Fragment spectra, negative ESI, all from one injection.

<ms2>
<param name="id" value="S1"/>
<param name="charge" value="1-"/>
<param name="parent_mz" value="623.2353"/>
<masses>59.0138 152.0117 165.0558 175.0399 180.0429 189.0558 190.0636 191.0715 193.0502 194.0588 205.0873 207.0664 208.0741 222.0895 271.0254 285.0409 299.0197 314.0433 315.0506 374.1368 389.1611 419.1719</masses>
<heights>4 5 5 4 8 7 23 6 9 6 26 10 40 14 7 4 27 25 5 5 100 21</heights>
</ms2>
C30H39O14-; most likely C30H40O14 as [M-H]-. No structure assigned. Likely class: Lignan glycosides. Collision energy 27.5.
Peak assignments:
419.1719 = C22H27O8-
389.1611 = C21H25O7-
315.0506 = C16H11O7-
314.0433 = C16H10O7-•
285.0409 = C15H9O6-
222.0895 = C12H14O4-•
208.0741 = C11H12O4-•
207.0664 = C11H11O4-
205.0873 = C12H13O3-
193.0502 = C10H9O4-
191.0715 = C11H11O3-
190.0636 = C11H10O3-•
189.0558 = C11H9O3-
175.0399 = C10H7O3-
165.0558 = C9H9O3-

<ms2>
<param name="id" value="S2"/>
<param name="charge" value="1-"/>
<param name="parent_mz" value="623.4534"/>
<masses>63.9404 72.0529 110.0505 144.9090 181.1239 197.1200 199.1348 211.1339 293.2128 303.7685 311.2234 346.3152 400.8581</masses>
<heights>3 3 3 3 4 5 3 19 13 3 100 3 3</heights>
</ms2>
Ion formula C36H63O8-; adduct and structure open. Collision energy 27.5.
Peak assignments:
311.2234 = C18H31O4-
293.2128 = C18H29O3-
211.1339 = C12H19O3-
181.1239 = C11H17O2-

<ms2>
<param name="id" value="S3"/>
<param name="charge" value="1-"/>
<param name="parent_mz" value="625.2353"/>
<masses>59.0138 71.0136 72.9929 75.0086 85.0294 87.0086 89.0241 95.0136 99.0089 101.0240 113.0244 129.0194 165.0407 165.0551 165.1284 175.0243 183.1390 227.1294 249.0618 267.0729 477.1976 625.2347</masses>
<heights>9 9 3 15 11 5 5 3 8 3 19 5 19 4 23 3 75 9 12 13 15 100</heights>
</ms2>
Ion formula C26H41O17-; adduct and structure open. Collision energy 27.5.
Peak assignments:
625.2347 = C26H41O17- precursor
477.1976 = C21H33O12- (C5H8O5 lost)
267.0729 = C9H15O9-
249.0618 = C9H13O8-
227.1294 = C12H19O4-
183.1390 = C11H19O2-
165.1284 = C11H17O-
165.0551 = C9H9O3-
165.0407 = C5H9O6-
129.0194 = C5H5O4-
113.0244 = C5H5O3-
101.0240 = C4H5O3-
99.0089 = C4H3O3-
95.0136 = C5H3O2-
89.0241 = C3H5O3-
87.0086 = C3H3O3-
85.0294 = C4H5O2-
75.0086 = C2H3O3-
71.0136 = C3H3O2-
59.0138 = C2H3O2-

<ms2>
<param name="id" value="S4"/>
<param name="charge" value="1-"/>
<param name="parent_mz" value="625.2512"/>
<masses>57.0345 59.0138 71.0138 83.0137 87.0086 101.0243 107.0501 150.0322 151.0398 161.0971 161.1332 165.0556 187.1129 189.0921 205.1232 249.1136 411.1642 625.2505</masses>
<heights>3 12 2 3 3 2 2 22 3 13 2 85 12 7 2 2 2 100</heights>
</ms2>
C30H41O14-; most likely C30H42O14 as [M-H]-. No structure assigned. Collision energy 27.5.
Peak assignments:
625.2505 = C30H41O14- precursor
189.0921 = C12H13O2-
187.1129 = C13H15O-
165.0556 = C9H9O3-
161.0971 = C11H13O-
150.0322 = C8H6O3-•
59.0138 = C2H3O2-

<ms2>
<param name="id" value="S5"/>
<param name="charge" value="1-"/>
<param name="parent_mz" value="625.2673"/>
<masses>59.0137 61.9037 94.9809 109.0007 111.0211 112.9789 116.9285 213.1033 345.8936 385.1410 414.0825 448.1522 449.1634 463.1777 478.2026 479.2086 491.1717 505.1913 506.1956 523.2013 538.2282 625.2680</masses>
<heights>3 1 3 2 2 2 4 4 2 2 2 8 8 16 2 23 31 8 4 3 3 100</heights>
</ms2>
Ion formula C35H37N4O7-; adduct and structure open. Collision energy 27.5.
Peak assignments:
625.2680 = C35H37N4O7- precursor
505.1913 = C32H27NO5-•
491.1717 = C29H23N4O4- (C6H14O3 lost)
478.2026 = C31H28NO4- (C4H9N3O3 lost)
449.1634 = C27H21N4O3- (C8H16O4 lost)
448.1522 = C24H22N3O6- (C11H15NO lost)
385.1410 = C20H21N2O6-
213.1033 = C13H13N2O-
111.0211 = C4H3N2O2-
59.0137 = C2H3O2-

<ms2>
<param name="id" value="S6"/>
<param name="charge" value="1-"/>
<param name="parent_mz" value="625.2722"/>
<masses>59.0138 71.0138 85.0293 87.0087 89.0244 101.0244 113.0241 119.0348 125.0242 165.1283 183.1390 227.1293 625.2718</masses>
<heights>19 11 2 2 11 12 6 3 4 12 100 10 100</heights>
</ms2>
Ion formula C27H45O16-; adduct and structure open. Collision energy 27.5.
Peak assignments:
625.2718 = C27H45O16- precursor
227.1293 = C12H19O4-
183.1390 = C11H19O2-
165.1283 = C11H17O-
113.0241 = C5H5O3-
101.0244 = C4H5O3-
89.0244 = C3H5O3-
71.0138 = C3H3O2-
59.0138 = C2H3O2-

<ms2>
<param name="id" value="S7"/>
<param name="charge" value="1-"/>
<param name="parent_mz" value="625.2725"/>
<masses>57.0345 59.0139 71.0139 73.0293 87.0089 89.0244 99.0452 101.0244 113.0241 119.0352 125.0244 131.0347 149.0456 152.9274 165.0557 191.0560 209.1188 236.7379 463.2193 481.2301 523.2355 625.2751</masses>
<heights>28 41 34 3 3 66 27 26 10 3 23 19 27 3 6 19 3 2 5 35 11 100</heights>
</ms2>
Ion formula C27H45O16-; adduct and structure open. Collision energy 27.5.
Peak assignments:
625.2751 = C27H45O16- precursor
481.2301 = C21H37O12- (C6H8O4 lost)
463.2193 = C21H35O11- (C6H10O5 lost)
209.1188 = C12H17O3-
191.0560 = C7H11O6-
165.0557 = C9H9O3-
149.0456 = C5H9O5-
131.0347 = C5H7O4-
125.0244 = C6H5O3-
119.0352 = C4H7O4-
113.0241 = C5H5O3-
101.0244 = C4H5O3-
99.0452 = C5H7O2-
89.0244 = C3H5O3-
87.0089 = C3H3O3-
73.0293 = C3H5O2-
71.0139 = C3H3O2-
59.0139 = C2H3O2-
57.0345 = C3H5O-

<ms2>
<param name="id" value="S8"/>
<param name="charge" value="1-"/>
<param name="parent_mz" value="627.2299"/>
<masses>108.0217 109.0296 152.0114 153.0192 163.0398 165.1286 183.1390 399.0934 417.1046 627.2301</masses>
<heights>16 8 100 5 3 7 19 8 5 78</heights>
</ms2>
Ion formula C29H39O15-; adduct and structure open. Collision energy 27.5.
Peak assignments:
627.2301 = C29H39O15- precursor
417.1046 = C17H21O12-
399.0934 = C17H19O11-
183.1390 = C11H19O2-
165.1286 = C11H17O-
153.0192 = C7H5O4-
152.0114 = C7H4O4-•
109.0296 = C6H5O2-
108.0217 = C6H4O2-•

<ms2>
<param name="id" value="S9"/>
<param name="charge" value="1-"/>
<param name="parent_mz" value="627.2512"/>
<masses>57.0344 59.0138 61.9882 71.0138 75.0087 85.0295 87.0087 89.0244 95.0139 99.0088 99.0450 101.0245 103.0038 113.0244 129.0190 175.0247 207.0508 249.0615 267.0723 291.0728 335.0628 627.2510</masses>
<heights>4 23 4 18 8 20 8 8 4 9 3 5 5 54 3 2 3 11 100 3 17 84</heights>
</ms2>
Best ion formula, uncertain: C26H43O17-. Collision energy 27.5.
Peak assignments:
627.2510 = C26H43O17- precursor
335.0628 = C12H15O11-
267.0723 = C9H15O9-
249.0615 = C9H13O8-
113.0244 = C5H5O3-
103.0038 = C3H3O4-
101.0245 = C4H5O3-
99.0088 = C4H3O3-
95.0139 = C5H3O2-
89.0244 = C3H5O3-
87.0087 = C3H3O3-
85.0295 = C4H5O2-
75.0087 = C2H3O3-
71.0138 = C3H3O2-
59.0138 = C2H3O2-

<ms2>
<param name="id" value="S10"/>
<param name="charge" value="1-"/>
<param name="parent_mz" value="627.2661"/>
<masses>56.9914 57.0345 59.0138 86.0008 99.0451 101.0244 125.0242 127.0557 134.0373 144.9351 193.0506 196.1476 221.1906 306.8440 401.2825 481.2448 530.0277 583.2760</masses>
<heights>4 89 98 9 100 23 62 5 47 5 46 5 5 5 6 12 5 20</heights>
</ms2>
Ion formula C30H43O14-; adduct and structure open. Collision energy 27.5.
Peak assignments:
583.2760 = C29H43O12- (CO2 lost)
481.2448 = C25H37O9- (C5H6O5 lost)
221.1906 = C15H25O-
193.0506 = C10H9O4-
134.0373 = C8H6O2-•
127.0557 = C10H7-
125.0242 = C6H5O3-
101.0244 = C4H5O3-
99.0451 = C5H7O2-
59.0138 = C2H3O2-
57.0345 = C3H5O-

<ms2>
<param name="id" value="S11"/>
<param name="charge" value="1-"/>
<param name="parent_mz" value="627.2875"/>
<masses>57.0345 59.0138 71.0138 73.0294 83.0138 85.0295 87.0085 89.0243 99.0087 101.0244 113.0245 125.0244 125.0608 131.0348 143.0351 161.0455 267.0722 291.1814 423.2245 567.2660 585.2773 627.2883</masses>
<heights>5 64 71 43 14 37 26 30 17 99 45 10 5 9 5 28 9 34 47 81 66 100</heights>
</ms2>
Ion formula C27H47O16-; adduct and structure open. Collision energy 27.5.
Peak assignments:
627.2883 = C27H47O16- precursor
585.2773 = C25H45O15- (C2H2O lost)
567.2660 = C25H43O14- (C2H4O2 lost)
423.2245 = C19H35O10-
291.1814 = C14H27O6-
267.0722 = C9H15O9-
161.0455 = C6H9O5-
143.0351 = C6H7O4-
131.0348 = C5H7O4-
125.0608 = C7H9O2-
125.0244 = C6H5O3-
113.0245 = C5H5O3-
101.0244 = C4H5O3-
99.0087 = C4H3O3-
89.0243 = C3H5O3-
87.0085 = C3H3O3-
85.0295 = C4H5O2-
83.0138 = C4H3O2-
73.0294 = C3H5O2-
71.0138 = C3H3O2-
59.0138 = C2H3O2-
57.0345 = C3H5O-

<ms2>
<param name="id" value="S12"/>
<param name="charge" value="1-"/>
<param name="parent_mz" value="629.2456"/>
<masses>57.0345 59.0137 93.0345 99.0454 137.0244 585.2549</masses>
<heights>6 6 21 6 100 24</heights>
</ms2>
C29H41O15-; most likely C29H42O15 as [M-H]-. No structure assigned. Collision energy 27.5.
Peak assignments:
585.2549 = C28H41O13- (CO2 lost)
137.0244 = C7H5O3-
99.0454 = C5H7O2-
93.0345 = C6H5O-
59.0137 = C2H3O2-
57.0345 = C3H5O-

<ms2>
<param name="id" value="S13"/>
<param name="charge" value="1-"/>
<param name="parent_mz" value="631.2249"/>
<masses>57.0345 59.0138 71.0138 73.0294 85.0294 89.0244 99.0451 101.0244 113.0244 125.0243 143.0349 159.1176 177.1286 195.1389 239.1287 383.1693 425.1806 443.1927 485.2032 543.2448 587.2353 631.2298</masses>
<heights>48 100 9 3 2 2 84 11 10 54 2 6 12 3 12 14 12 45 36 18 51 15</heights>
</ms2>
Ion formula C28H39O16-; adduct and structure open. Collision energy 27.5.
Peak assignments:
631.2298 = C28H39O16- precursor
587.2353 = C27H39O14- (CO2 lost)
543.2448 = C26H39O12- (C2O4 lost)
485.2032 = C23H33O11- (C5H6O5 lost)
443.1927 = C21H31O10- (C7H8O6 lost)
239.1287 = C13H19O4-
177.1286 = C12H17O-
159.1176 = C12H15-
125.0243 = C6H5O3-
113.0244 = C5H5O3-
101.0244 = C4H5O3-
99.0451 = C5H7O2-
71.0138 = C3H3O2-
59.0138 = C2H3O2-
57.0345 = C3H5O-

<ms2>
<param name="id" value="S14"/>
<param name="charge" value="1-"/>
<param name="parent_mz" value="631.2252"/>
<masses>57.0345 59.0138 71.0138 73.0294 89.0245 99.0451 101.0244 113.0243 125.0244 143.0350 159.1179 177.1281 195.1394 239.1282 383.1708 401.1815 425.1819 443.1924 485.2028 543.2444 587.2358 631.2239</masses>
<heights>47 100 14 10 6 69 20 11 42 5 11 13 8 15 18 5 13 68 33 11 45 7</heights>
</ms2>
C28H39O16-; most likely C28H40O16 as [M-H]-. No structure assigned. Collision energy 27.5.
Peak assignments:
631.2239 = C28H39O16- precursor
587.2358 = C27H39O14- (CO2 lost)
543.2444 = C26H39O12- (C2O4 lost)
485.2028 = C23H33O11- (C5H6O5 lost)
443.1924 = C21H31O10- (C7H8O6 lost)
425.1819 = C21H29O9-
401.1815 = C19H29O9-
383.1708 = C19H27O8-
195.1394 = C12H19O2-
177.1281 = C12H17O-
159.1179 = C12H15-
143.0350 = C6H7O4-
125.0244 = C6H5O3-
113.0243 = C5H5O3-
101.0244 = C4H5O3-
99.0451 = C5H7O2-
89.0245 = C3H5O3-
73.0294 = C3H5O2-
71.0138 = C3H3O2-
59.0138 = C2H3O2-
57.0345 = C3H5O-

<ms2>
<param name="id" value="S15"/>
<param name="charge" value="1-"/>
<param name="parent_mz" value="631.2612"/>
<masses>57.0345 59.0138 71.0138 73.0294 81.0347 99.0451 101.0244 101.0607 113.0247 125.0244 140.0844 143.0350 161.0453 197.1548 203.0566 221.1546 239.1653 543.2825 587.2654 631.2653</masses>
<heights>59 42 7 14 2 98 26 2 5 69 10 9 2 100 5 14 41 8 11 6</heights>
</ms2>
Ion formula C29H43O15-; adduct and structure open. Collision energy 27.5.
Peak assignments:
631.2653 = C29H43O15- precursor
543.2825 = C27H43O11- (C2O4 lost)
239.1653 = C14H23O3-
221.1546 = C14H21O2-
203.0566 = C8H11O6-
197.1548 = C12H21O2-
143.0350 = C6H7O4-
125.0244 = C6H5O3-
113.0247 = C5H5O3-
101.0244 = C4H5O3-
99.0451 = C5H7O2-
73.0294 = C3H5O2-
71.0138 = C3H3O2-
59.0138 = C2H3O2-
57.0345 = C3H5O-

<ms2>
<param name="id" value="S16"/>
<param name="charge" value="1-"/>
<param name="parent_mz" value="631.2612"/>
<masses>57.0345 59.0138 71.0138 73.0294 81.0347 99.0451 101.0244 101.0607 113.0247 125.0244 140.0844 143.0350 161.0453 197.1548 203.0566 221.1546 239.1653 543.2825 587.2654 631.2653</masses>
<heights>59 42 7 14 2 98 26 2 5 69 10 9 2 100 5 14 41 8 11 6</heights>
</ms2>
Ion formula C29H43O15-; adduct and structure open. Collision energy 27.5.
Peak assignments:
631.2653 = C29H43O15- precursor
543.2825 = C27H43O11- (C2O4 lost)
239.1653 = C14H23O3-
221.1546 = C14H21O2-
203.0566 = C8H11O6-
197.1548 = C12H21O2-
143.0350 = C6H7O4-
125.0244 = C6H5O3-
113.0247 = C5H5O3-
101.0244 = C4H5O3-
99.0451 = C5H7O2-
73.0294 = C3H5O2-
71.0138 = C3H3O2-
59.0138 = C2H3O2-
57.0345 = C3H5O-

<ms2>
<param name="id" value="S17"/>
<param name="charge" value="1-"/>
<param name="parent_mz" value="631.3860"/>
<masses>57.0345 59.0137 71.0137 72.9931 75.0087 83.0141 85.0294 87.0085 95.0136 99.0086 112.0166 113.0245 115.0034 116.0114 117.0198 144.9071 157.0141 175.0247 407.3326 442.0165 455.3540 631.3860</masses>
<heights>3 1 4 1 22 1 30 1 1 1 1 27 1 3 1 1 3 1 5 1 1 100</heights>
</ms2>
Putatively Calenduloside E (C36H56O9, [M-H]-): CC1(C)CCC2(C(=O)O)CCC3(C)C(=CCC4C5(C)CCC(OC6OC(C(=O)O)C(O)C(O)C6O)C(C)(C)C5CCC43C)C2C1 Stereochemistry is not determined. (Prenol lipids). Collision energy 27.5.
Peak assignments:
631.3860 = C36H55O9- precursor
455.3540 = C30H47O3- (C6H8O6 lost)
175.0247 = C6H7O6-
157.0141 = C6H5O5-
117.0198 = C4H5O4-
115.0034 = C4H3O4-
113.0245 = C5H5O3-
99.0086 = C4H3O3-
95.0136 = C5H3O2-
87.0085 = C3H3O3-
85.0294 = C4H5O2-
83.0141 = C4H3O2-
75.0087 = C2H3O3-
72.9931 = C2HO3-
71.0137 = C3H3O2-
59.0137 = C2H3O2-
57.0345 = C3H5O-

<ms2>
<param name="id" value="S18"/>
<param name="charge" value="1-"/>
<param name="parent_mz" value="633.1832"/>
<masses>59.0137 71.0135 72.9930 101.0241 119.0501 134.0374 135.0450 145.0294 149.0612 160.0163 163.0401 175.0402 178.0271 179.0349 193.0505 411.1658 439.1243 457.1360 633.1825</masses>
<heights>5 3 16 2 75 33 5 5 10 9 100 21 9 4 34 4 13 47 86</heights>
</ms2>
Ion formula C30H33O15-; adduct and structure open. Collision energy 27.5.
Peak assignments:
633.1825 = C30H33O15- precursor
457.1360 = C20H25O12- (C10H8O3 lost)
439.1243 = C20H23O11- (C10H10O4 lost)
411.1658 = C20H27O9-
193.0505 = C10H9O4-
179.0349 = C9H7O4-
175.0402 = C10H7O3-
163.0401 = C9H7O3-
149.0612 = C9H9O2-
145.0294 = C9H5O2-
135.0450 = C8H7O2-
134.0374 = C8H6O2-•
119.0501 = C8H7O-
72.9930 = C2HO3-
59.0137 = C2H3O2-

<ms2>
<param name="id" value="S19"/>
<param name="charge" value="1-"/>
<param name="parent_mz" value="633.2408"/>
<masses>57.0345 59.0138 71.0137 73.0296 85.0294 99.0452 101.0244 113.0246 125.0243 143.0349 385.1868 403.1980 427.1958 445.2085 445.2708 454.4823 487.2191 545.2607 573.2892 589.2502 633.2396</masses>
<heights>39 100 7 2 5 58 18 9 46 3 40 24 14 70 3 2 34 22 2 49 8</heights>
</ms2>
Ion formula C28H41O16-; adduct and structure open. Likely class: Saccharolipids. Collision energy 27.5.
Peak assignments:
633.2396 = C28H41O16- precursor
589.2502 = C27H41O14- (CO2 lost)
545.2607 = C26H41O12- (C2O4 lost)
487.2191 = C23H35O11- (C5H6O5 lost)
445.2085 = C21H33O10- (C7H8O6 lost)
403.1980 = C19H31O9-
385.1868 = C19H29O8-
125.0243 = C6H5O3-
113.0246 = C5H5O3-
101.0244 = C4H5O3-
99.0452 = C5H7O2-
85.0294 = C4H5O2-
71.0137 = C3H3O2-
59.0138 = C2H3O2-
57.0345 = C3H5O-

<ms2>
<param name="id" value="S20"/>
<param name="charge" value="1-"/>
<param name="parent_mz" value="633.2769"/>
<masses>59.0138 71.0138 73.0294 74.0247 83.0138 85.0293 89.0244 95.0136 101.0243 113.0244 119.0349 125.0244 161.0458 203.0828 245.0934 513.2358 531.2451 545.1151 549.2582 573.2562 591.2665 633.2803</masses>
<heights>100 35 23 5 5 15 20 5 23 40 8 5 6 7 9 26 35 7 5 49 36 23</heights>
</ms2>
Best ion formula, uncertain: C29H45O15-. Collision energy 27.5.
Peak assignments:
633.2803 = C29H45O15- precursor
591.2665 = C27H43O14- (C2H2O lost)
573.2562 = C27H41O13- (C2H4O2 lost)
549.2582 = C25H41O13- (C4H4O2 lost)
531.2451 = C25H39O12- (C4H6O3 lost)
513.2358 = C25H37O11- (C4H8O4 lost)
161.0458 = C6H9O5-
125.0244 = C6H5O3-
119.0349 = C4H7O4-
113.0244 = C5H5O3-
101.0243 = C4H5O3-
95.0136 = C5H3O2-
89.0244 = C3H5O3-
85.0293 = C4H5O2-
83.0138 = C4H3O2-
73.0294 = C3H5O2-
71.0138 = C3H3O2-
59.0138 = C2H3O2-

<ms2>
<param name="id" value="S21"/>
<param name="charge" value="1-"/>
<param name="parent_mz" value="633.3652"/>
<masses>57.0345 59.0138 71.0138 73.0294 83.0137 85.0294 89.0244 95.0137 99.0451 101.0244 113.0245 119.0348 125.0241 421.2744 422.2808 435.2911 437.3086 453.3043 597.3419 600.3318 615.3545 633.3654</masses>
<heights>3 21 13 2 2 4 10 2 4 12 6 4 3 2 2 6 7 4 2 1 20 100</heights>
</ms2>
C35H53O10-; most likely C35H54O10 as [M-H]-. No structure assigned. Collision energy 27.5.
Peak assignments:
633.3654 = C35H53O10- precursor
615.3545 = C35H51O9- (H2O lost)
435.2911 = C29H39O3- (C6H14O7 lost)
421.2744 = C28H37O3-
125.0241 = C6H5O3-
119.0348 = C4H7O4-
113.0245 = C5H5O3-
101.0244 = C4H5O3-
99.0451 = C5H7O2-
95.0137 = C5H3O2-
89.0244 = C3H5O3-
85.0294 = C4H5O2-
83.0137 = C4H3O2-
73.0294 = C3H5O2-
71.0138 = C3H3O2-
59.0138 = C2H3O2-
57.0345 = C3H5O-

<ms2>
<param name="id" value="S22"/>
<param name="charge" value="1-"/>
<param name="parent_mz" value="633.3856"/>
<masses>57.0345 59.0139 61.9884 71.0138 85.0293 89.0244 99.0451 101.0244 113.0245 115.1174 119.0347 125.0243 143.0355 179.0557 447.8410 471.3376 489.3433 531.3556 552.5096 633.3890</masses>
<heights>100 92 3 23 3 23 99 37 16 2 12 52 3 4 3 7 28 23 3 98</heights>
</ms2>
Best ion formula, uncertain: C32H57O12-. Collision energy 27.5.
Peak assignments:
633.3890 = C32H57O12- precursor
531.3556 = C28H51O9- (C4H6O3 lost)
489.3433 = C26H49O8- (C6H8O4 lost)
125.0243 = C6H5O3-
119.0347 = C4H7O4-
113.0245 = C5H5O3-
101.0244 = C4H5O3-
99.0451 = C5H7O2-
89.0244 = C3H5O3-
71.0138 = C3H3O2-
59.0139 = C2H3O2-
57.0345 = C3H5O-

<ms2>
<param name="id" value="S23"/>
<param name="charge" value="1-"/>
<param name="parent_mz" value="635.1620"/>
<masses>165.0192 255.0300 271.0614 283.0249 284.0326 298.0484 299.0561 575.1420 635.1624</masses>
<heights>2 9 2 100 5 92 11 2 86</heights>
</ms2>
C29H31O16-; most likely C29H32O16 as [M-H]-. No structure assigned. Likely class: Flavonoids. Collision energy 27.5.
Peak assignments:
635.1624 = C29H31O16- precursor
299.0561 = C16H11O6-
298.0484 = C16H10O6-•

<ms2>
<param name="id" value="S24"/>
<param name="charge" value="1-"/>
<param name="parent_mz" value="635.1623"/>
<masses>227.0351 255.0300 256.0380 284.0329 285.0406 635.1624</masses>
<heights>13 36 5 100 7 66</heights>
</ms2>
C29H31O16-; most likely C29H32O16 as [M-H]-. No structure assigned. Likely class: Flavonoids. Collision energy 27.5.
Peak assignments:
635.1624 = C29H31O16- precursor
285.0406 = C15H9O6-
284.0329 = C15H8O6-•
227.0351 = C13H7O4-
Structure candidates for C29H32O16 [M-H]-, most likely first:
CC(=O)OCC1OC(Oc2c(-c3ccc(O)cc3)oc3cc(O)cc(O)c3c2=O)C(OC2OC(C)C(O)C(O)C2O)C(O)C1O (in silico): 0.13
Multiflorin A, CC(=O)OCC1OC(OC2C(C)OC(Oc3c(-c4ccc(O)cc4)oc4cc(O)cc(O)c4c3=O)C(O)C2O)C(O)C(O)C1O: 0.04
something else: 0.83

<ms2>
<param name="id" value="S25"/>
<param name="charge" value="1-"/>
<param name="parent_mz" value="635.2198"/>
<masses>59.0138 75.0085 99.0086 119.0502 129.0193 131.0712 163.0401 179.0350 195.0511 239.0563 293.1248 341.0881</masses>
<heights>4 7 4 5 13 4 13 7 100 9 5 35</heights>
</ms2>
Formula only (level 4): ion C27H39O17-; adduct uncertain. Collision energy 27.5.
Peak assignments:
341.0881 = C15H17O9-
293.1248 = C12H21O8-
239.0563 = C11H11O6-
195.0511 = C6H11O7-
179.0350 = C9H7O4-
163.0401 = C9H7O3-
129.0193 = C5H5O4-
119.0502 = C8H7O-
75.0085 = C2H3O3-
59.0138 = C2H3O2-

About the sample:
Organism listed for the study: Astragalus membranaceus
MS platform: Q Exactive
Data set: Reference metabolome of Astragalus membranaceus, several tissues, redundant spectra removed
